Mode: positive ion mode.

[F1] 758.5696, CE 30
711.932 76
709.241 82
231.066 73 C13H11O4+
202.865 62
184.074 999 C5H15NO4P+
148.856 77
68.037 59
66.037 53
65.957 62
What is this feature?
Lipid: PC 34:2 (C42H80NO8P, [M+H]+). It comes off at 4.3 min.

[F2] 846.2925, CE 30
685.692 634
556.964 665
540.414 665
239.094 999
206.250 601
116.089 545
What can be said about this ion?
Unknown. It comes off at 4.5 min.

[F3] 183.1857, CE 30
183.186 999 precursor
154.812 20
154.158 26
137.096 43
127.028 22
127.015 22
123.081 94
120.117 20
113.107 46 C6H13N2+ loss of C5H10
107.119 22
100.113 104 C6H14N+ loss of C5H9N
98.097 111 C6H12N+ loss of C5H11N
95.086 42 C7H11+ loss of C4H12N2
86.097 117 C5H12N+ loss of C6H11N
84.081 40 C5H10N+ loss of C6H13N
71.086 160 C5H11+ loss of C6H12N2
57.071 37 C4H9+ loss of C7H14N2
Which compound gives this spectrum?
The ion is C11H23N2+. Confidence 0.95. It comes off at 4.6 min.
Chance of each structure for C11H22N2 [M+H]+: N,N'-dipentylmethanediimine, CCCCCN=C=NCCCCC 0.10; none of these 0.90

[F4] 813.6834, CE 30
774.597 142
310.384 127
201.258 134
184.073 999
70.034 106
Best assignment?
Fragments are those of a sphingomyelin. Mass fits SM 42:2;O2, C47H93N2O6P, as [M+H]+. It comes off at 4.6 min.

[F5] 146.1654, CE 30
146.165 224 precursor
129.139 202 C7H17N2+ loss of NH3
112.113 278
104.107 22
86.097 55
84.081 36
75.093 85 C3H11N2+ loss of C4H9N
72.082 999 C4H10N+ loss of C3H10N2
58.066 56 C3H8N+ loss of C4H12N2
Identity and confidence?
spermidine, C7H19N3, [M+H]+, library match (level 2). SMILES C(CCN)NCCCCN. Class: Organic nitrogen compounds > Organonitrogen compounds. It comes off at 4.8 min.

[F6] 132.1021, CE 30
132.102 60 precursor
115.136 23
114.128 39
113.000 21
100.113 23
90.092 222 C4H12NO+ loss of C2H2O
87.045 23
86.097 999 C5H12N+ loss of CH2O2
72.082 137 C4H10N+ loss of C2H4O2
69.071 23
58.066 34
Which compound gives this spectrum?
C6H14NO2+; most likely C6H13NO2 as [M+H]+. No structure assigned. Likely class: Carboxylic acids and derivatives. Confidence 1.00. It comes off at 4.9 min.
Chance of each structure for C6H13NO2 [M+H]+: Leucine, CC(C)CC(N)C(=O)O 0.17; Isoleucine, CCC(C)C(N)C(=O)O 0.15; none of these 0.68

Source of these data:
Species: Homo sapiens
Acquired on: Thermo Q Exactive Orbitrap
This injection: clinical group: healthy control; extract: methanol; method: reversed-phase C18, positive mode; material: whole blood; sample source: Whole blood; chromatography: Reversed phase; Phenomenex Kinetex C18 (30 x 2.1mm,1.7um)
Study: Untargeted lipidomics characterization of blood samples from patients with maple syrup urine disease (MSUD) in comparison to healthy controls
